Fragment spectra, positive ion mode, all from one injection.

MsmsSpectrum(spectrum="S1", selectedIonMz=227.1645, chargeState="1+", masses=np.array([93.0703, 94.0804, 95.0500, 97.1050, 99.0787, 107.0866, 109.0662, 109.1008, 111.0809, 120.0894, 123.0806, 127.0763, 127.1111, 130.0432, 131.0821, 141.0608, 149.1327, 151.1096, 153.0948, 169.0852, 173.1328, 191.1415, 205.0835, 209.1116, 209.1538, 210.1524, 211.1273, 227.1638]), heights=np.array([85, 61, 90, 52, 79, 104, 72, 225, 54, 77, 125, 76, 269, 56, 76, 53, 68, 168, 65, 53, 82, 144, 56, 59, 999, 211, 62, 246]), annotation=["C7H9+ (C6H14O3 lost)", "", "C6H7O+ (C7H16O2 lost)", "", "", "C8H11+ (C5H12O3 lost)", "", "C8H13+ (C5H10O3 lost)", "C7H11O+ (C6H12O2 lost)", "", "C8H11O+ (C5H12O2 lost)", "C7H11O2+ (C6H12O lost)", "C8H15O+ (C5H8O2 lost)", "", "", "", "C11H17+ (C2H6O3 lost)", "", "", "C9H13O3+ (C4H10 lost)", "C13H17+ (3 H2O lost)", "", "", "", "C13H21O2+ (H2O lost)", "", "", "C13H23O3+ precursor"])
ID: Composition C13H23O3+; not identified further. (p = 0.99). tR 3.0 min.

MsmsSpectrum(spectrum="S2", selectedIonMz=429.1745, chargeState="1+", masses=np.array([115.0393, 133.0508, 158.0762, 161.0979, 170.0702, 172.0887, 173.0602, 173.0980, 175.0748, 179.0538, 181.0854, 193.0822, 201.0917, 202.0960, 203.0734, 207.1037, 219.1014, 220.1048, 221.1151, 233.1166, 234.1215, 249.1138, 251.1288, 252.1306, 265.1123, 265.1398, 267.1573, 268.1626]), heights=np.array([96, 206, 68, 62, 63, 92, 64, 151, 89, 280, 73, 63, 279, 68, 70, 86, 218, 66, 133, 579, 128, 127, 999, 179, 66, 119, 426, 71]), annotation=["C5H7O3+", "", "", "", "", "", "C11H9O2+", "", "C11H11O2+", "C6H11O6+", "C10H13O3+", "", "C13H13O2+", "", "", "", "C13H15O3+", "", "", "C14H17O3+ (C6H12O7 lost)", "", "C14H17O4+ (C6H12O6 lost)", "C14H19O4+ (C6H10O6 lost)", "", "", "", "", ""])
ID: Composition C20H29O10+; not identified further. (p = 0.94). tR 3.1 min.

MsmsSpectrum(spectrum="S3", selectedIonMz=267.1236, chargeState="1+", masses=np.array([159.0803, 187.0759, 189.0910, 204.0775, 231.1023, 249.1134, 250.1162]), heights=np.array([87, 80, 45, 56, 44, 999, 123]), annotation=["C11H11O+ (C3H8O4 lost)", "C12H11O2+ (C2H8O3 lost)", "C12H13O2+ (C2H6O3 lost)", "", "C14H15O3+ (2 H2O lost)", "C14H17O4+ (H2O lost)", ""])
ID: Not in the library, but it fragments like Citrinin (CC1=c2c(C)c(O)c(C(=O)O)c(O)c2=COC1C) offset by +16.0313 = +CH4. Ion C14H19O5+, neutral C14H18O5. The formula is firmer than the structure. tR 3.1 min.

MsmsSpectrum(spectrum="S4", selectedIonMz=608.3844, chargeState="1+", masses=np.array([87.0456, 89.0597, 120.0786, 133.0861, 133.1082, 161.0641, 167.0742, 175.0962, 177.1122, 181.0507, 185.1155, 197.0150, 211.1708, 249.1122, 261.1651, 265.1620, 267.1211, 267.1588, 309.1633, 367.2195, 377.1273, 443.1686, 547.3326, 591.3577, 592.3630, 593.3690, 605.2191, 608.3851]), heights=np.array([69, 165, 40, 602, 50, 44, 48, 57, 171, 64, 328, 40, 44, 84, 40, 40, 59, 47, 64, 65, 40, 43, 74, 539, 130, 146, 67, 999]), annotation=["", "C4H9O2+", "", "C6H13O3+", "", "", "", "C8H15O4+", "C8H17O4+", "C9H9O4+", "", "", "", "C14H17O4+", "C20H21+", "", "C14H19O5+", "C15H23O4+", "C24H21+", "", "", "", "C24H51O13+ (C2H7NO lost)", "C26H55O14+ (NH3 lost)", "", "", "", "C26H58NO14+ precursor"])
ID: HO-PEG13-OH, OCCOCCOCCOCCOCCOCCOCCOCCOCCOCCOCCOCCOCCO; C26H54O14, [M+NH4]+. No standard was run. Class: Organooxygen compounds. (p = 1.00). tR 3.3 min.
Ranked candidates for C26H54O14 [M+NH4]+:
HO-PEG13-OH, OCCOCCOCCOCCOCCOCCOCCOCCOCCOCCOCCOCCOCCO (1.00)
other (0.00)

MsmsSpectrum(spectrum="S5", selectedIonMz=227.1650, chargeState="1+", masses=np.array([93.0686, 95.0871, 99.0430, 99.0791, 105.0710, 107.0841, 109.0646, 109.1012, 110.1026, 111.0809, 121.1001, 123.0803, 125.0955, 127.0748, 127.1120, 128.1127, 133.0998, 149.0929, 149.1323, 151.1108, 167.1426, 169.1229, 173.1342, 191.1426, 192.1442, 209.1533, 210.1558, 227.1649]), heights=np.array([64, 59, 165, 80, 81, 51, 44, 298, 57, 53, 69, 215, 121, 91, 679, 45, 141, 48, 114, 362, 80, 117, 62, 266, 56, 999, 204, 667]), annotation=["", "", "", "", "", "", "C7H9O+ (C6H14O2 lost)", "C8H13+ (C5H10O3 lost)", "", "C7H11O+ (C6H12O2 lost)", "", "C8H11O+ (C5H12O2 lost)", "C8H13O+ (C5H10O2 lost)", "C7H11O2+ (C6H12O lost)", "C8H15O+ (C5H8O2 lost)", "", "", "", "C11H17+ (C2H6O3 lost)", "C10H15O+ (C3H8O2 lost)", "C11H19O+ (C2H4O2 lost)", "C10H17O2+ (C3H6O lost)", "", "C13H19O+ (2 H2O lost)", "", "C13H21O2+ (H2O lost)", "", "C13H23O3+ precursor"])
ID: Composition C13H23O3+; not identified further. (p = 1.00). tR 3.4 min.

MsmsSpectrum(spectrum="S6", selectedIonMz=189.1124, chargeState="1+", masses=np.array([97.1010, 101.0939, 107.0839, 125.0960, 126.0981, 143.1066, 153.0910, 171.1013, 172.1048, 189.1122]), heights=np.array([258, 45, 69, 535, 59, 73, 70, 999, 92, 906]), annotation=["C7H13+ (C2H4O4 lost)", "", "", "C8H13O+ (CH2O2 + H2O lost)", "", "C8H15O2+ (CH2O2 lost)", "C9H13O2+ (2 H2O lost)", "C9H15O3+ (H2O lost)", "", "C9H17O4+ precursor"])
ID: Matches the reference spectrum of Azelaic acid. Formula C9H16O4, ion [M+H]+, structure O=C(O)CCCCCCCC(=O)O. Lipid shorthand: FA 9:1;O2. Belongs to Lipids and lipid-like molecules / Fatty Acyls. tR 3.5 min.

MsmsSpectrum(spectrum="S7", selectedIonMz=125.0960, chargeState="1+", masses=np.array([79.0528, 83.0847, 83.0981, 97.1005, 107.0863, 108.0896, 109.8494, 125.0958]), heights=np.array([74, 106, 53, 353, 234, 89, 47, 999]), annotation=["", "C6H11+ (C2H2O lost)", "", "C7H13+ (CO lost)", "C8H11+ (H2O lost)", "", "", "C8H13O+ precursor"])
ID: Composition C8H13O+; not identified further. (p = 1.00). tR 3.7 min.

MsmsSpectrum(spectrum="S8", selectedIonMz=155.1068, chargeState="1+", masses=np.array([81.0324, 81.0700, 85.0278, 85.0632, 86.0986, 93.0686, 95.0489, 95.0855, 96.0868, 99.0440, 99.0796, 101.0604, 107.0853, 109.0631, 109.1010, 110.1029, 119.0858, 120.0874, 124.0451, 127.1126, 128.1098, 136.0601, 137.0567, 137.0953, 137.1335, 138.0967, 143.0583, 155.1062]), heights=np.array([45, 67, 248, 75, 85, 213, 58, 531, 90, 111, 182, 56, 68, 65, 354, 73, 126, 57, 55, 116, 42, 69, 70, 338, 47, 46, 130, 999]), annotation=["", "C6H9+ (C3H6O2 lost)", "C4H5O2+ (C5H10 lost)", "", "", "", "C6H7O+ (C3H8O lost)", "C7H11+ (C2H4O2 lost)", "", "C5H7O2+ (C4H8 lost)", "C6H11O+ (C3H4O lost)", "C5H9O2+ (C4H6 lost)", "C8H11+ (CH4O2 lost)", "", "C8H13+ (CH2O2 lost)", "", "C9H11+ (2 H2O lost)", "", "", "C8H15O+ (CO lost)", "", "", "", "C9H13O+ (H2O lost)", "", "", "", "C9H15O2+ precursor"])
ID: Composition C9H15O2+; not identified further. (p = 1.00). tR 3.8 min.

MsmsSpectrum(spectrum="S9", selectedIonMz=192.1385, chargeState="1+", masses=np.array([91.0562, 93.0689, 97.1009, 100.0750, 101.0585, 101.0805, 105.0319, 107.0854, 109.0633, 109.1069, 119.0494, 120.0509, 131.0883, 133.0996, 135.1183, 143.0560, 147.1196, 149.9690, 175.1195, 192.1386]), heights=np.array([20, 15, 11, 23, 11, 11, 11, 20, 10, 12, 244, 23, 10, 34, 10, 16, 10, 17, 20, 999]), annotation=["", "C7H9+ (C5H9NO lost)", "C7H13+ (C5H5NO lost)", "C5H10NO+ (C7H8 lost)", "", "", "", "C8H11+ (C4H7NO lost)", "", "", "C8H7O+ (C4H11N lost)", "", "", "", "", "", "", "", "", "C12H18NO+ precursor"])
ID: Composition C12H18NO+; not identified further. (p = 1.00). tR 4.5 min.

MsmsSpectrum(spectrum="S10", selectedIonMz=433.2436, chargeState="1+", masses=np.array([97.0999, 99.0434, 119.0835, 121.0996, 125.0961, 171.1011, 172.1053, 177.1136, 179.1083, 189.1143, 227.1281, 228.1316, 243.0866, 245.1387, 246.1415, 251.1566, 257.1359, 289.1435, 347.2185, 356.6502, 377.2316, 397.2224, 415.2315, 416.2356, 417.2455, 418.2606, 431.1769, 431.2408]), heights=np.array([68, 52, 46, 50, 184, 208, 53, 46, 46, 93, 905, 146, 54, 999, 170, 50, 43, 48, 44, 41, 61, 136, 550, 146, 160, 51, 46, 85]), annotation=["", "C5H7O2+", "", "", "C8H13O+", "C9H15O3+", "", "", "", "", "C12H19O4+", "", "C11H15O6+ (C10H22O3 lost)", "C12H21O5+ (C9H16O4 lost)", "", "", "", "", "", "", "", "C21H33O7+ (2 H2O lost)", "C21H35O8+ (H2O lost)", "", "", "", "", ""])
ID: Best ion formula, uncertain: C21H37O9+. tR 4.5 min.

MsmsSpectrum(spectrum="S11", selectedIonMz=371.2425, chargeState="1+", masses=np.array([85.0706, 99.0798, 109.0695, 109.1018, 127.1121, 143.1068, 151.0764, 171.1038, 181.1335, 184.0732, 191.1410, 193.1251, 193.1582, 199.1333, 229.1422, 230.1541, 231.1728, 239.1293, 243.1401, 247.1485, 275.1496, 277.1913, 289.1741, 295.2127, 309.2191, 351.2542, 353.2319, 371.2431]), heights=np.array([154, 199, 133, 370, 209, 226, 201, 148, 144, 228, 179, 196, 158, 477, 633, 148, 137, 158, 142, 161, 137, 135, 167, 158, 161, 232, 435, 999]), annotation=["", "C6H11O+", "", "C8H13+", "C8H15O+", "C8H15O2+", "C9H11O2+", "", "", "C9H12O4+•", "", "", "C13H21O+ (C7H14O5 lost)", "C11H19O3+ (C9H16O3 lost)", "C12H21O4+ (C8H14O2 lost)", "", "", "C13H19O4+ (C7H16O2 lost)", "", "", "C13H23O6+ (C7H12 lost)", "", "", "C14H31O6+ (C6H4 lost)", "", "", "C20H33O5+ (H2O lost)", "C20H35O6+ precursor"])
ID: Ion C20H35O6+; neutral C20H34O6, RDBE 4; structure open. tR 4.8 min.

MsmsSpectrum(spectrum="S12", selectedIonMz=343.2947, chargeState="1+", masses=np.array([240.2322, 241.2349, 343.2964]), heights=np.array([999, 177, 150]), annotation=["C15H30NO+ (C4H9NO2 lost)", "", "C19H39N2O3+ precursor"])
ID: Composition C19H39N2O3+; not identified further. Class: Carboxylic acids and derivatives. (p = 1.00). tR 4.9 min.

MsmsSpectrum(spectrum="S13", selectedIonMz=399.2511, chargeState="1+", masses=np.array([98.9839, 101.0957, 124.9976, 143.0072, 199.0737, 243.0971, 299.1628, 300.1665, 399.2519]), heights=np.array([53, 232, 40, 49, 417, 35, 863, 167, 999]), annotation=["H4O4P+", "C6H13O+", "", "", "C6H16O5P+", "", "C12H28O6P+ (C6H12O lost)", "", "C18H40O7P+ precursor"])
ID: Formula C18H39O7P, ion [M+H]+. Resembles Tri(butoxyethyl)phosphate (CCCCOCCOP(=O)(OCCOCCCC)OCCOCCCC) but not peak for peak; possibly an isomer. Class: Organic acids and derivatives > Organic phosphoric acids and derivatives. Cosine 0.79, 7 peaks. tR 6.4 min.

MsmsSpectrum(spectrum="S14", selectedIonMz=529.3735, chargeState="1+", masses=np.array([85.1018, 89.0594, 90.0661, 121.0657, 133.0853, 147.0794, 165.0903, 177.1123, 178.1173, 207.1344, 209.1168, 211.1346, 221.1389, 247.2059, 248.2118, 253.1426, 271.1528, 276.1563, 291.2316, 315.1788, 317.2451, 335.2604, 336.2603, 403.2334, 404.2371, 485.3453, 523.3507, 529.3731]), heights=np.array([40, 240, 47, 133, 342, 133, 127, 148, 44, 36, 78, 37, 73, 296, 43, 51, 51, 41, 351, 68, 70, 116, 94, 465, 72, 39, 55, 999]), annotation=["C6H13+", "", "", "C8H9O+", "", "C10H11O+", "C10H13O2+", "", "", "", "C12H17O3+", "", "", "C17H27O+", "", "C14H21O4+", "C14H23O5+", "", "C19H31O2+", "C16H27O6+", "", "", "", "C20H35O8+ (C9H18 lost)", "", "C27H49O7+ (C2H4O lost)", "", "C29H53O8+ precursor"])
ID: Likely formula C29H52O8 ([M+H]+, ion C29H53O8+). (p = 0.91). tR 6.8 min.
Ranked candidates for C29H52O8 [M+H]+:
CCCCCCC(C)(C)c1ccc(OCCOCCOCCOCCOCCOCCOCCO)cc1 (0.09)
CCCCCCCCCc1ccc(OCCOCCOCCOCCOCCOCCOCCO)cc1 (0.08)
other (0.83)

MsmsSpectrum(spectrum="S15", selectedIonMz=357.3367, chargeState="1+", masses=np.array([95.0852, 97.0633, 97.1027, 99.1149, 107.0868, 109.1014, 121.1015, 125.0961, 135.1166, 137.1354, 149.1321, 153.1286, 157.1249, 163.1477, 167.1448, 171.1380, 177.1637, 191.1777, 209.1897, 213.1877, 237.2237, 251.2372, 269.2480, 303.3028, 321.3157, 322.3204, 339.3249, 355.2841]), heights=np.array([634, 402, 640, 331, 514, 571, 309, 475, 390, 329, 374, 622, 276, 544, 349, 467, 349, 360, 309, 439, 347, 396, 463, 863, 999, 445, 908, 376]), annotation=["C7H11+", "", "", "", "", "C8H13+", "C9H13+", "C8H13O+", "C10H15+", "", "C11H17+", "", "", "C12H19+ (C10H26O3 lost)", "", "C10H19O2+ (C12H26O lost)", "C13H21+ (C9H24O3 lost)", "", "", "", "", "", "C17H33O2+ (C5H12O lost)", "C22H39+ (3 H2O lost)", "C22H41O+ (2 H2O lost)", "", "C22H43O2+ (H2O lost)", ""])
ID: Likely formula C22H44O3 ([M+H]+, ion C22H45O3+). Class: Fatty Acyls. (p = 0.97). tR 8.0 min.

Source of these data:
Listed for the study as a whole: Homo sapiens, environmental samples
Instrument: maXis
Preparation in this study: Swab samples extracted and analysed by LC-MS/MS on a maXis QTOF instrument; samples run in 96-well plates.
Material: house floor surface
Study: Amazon skin and environmental samples
Repository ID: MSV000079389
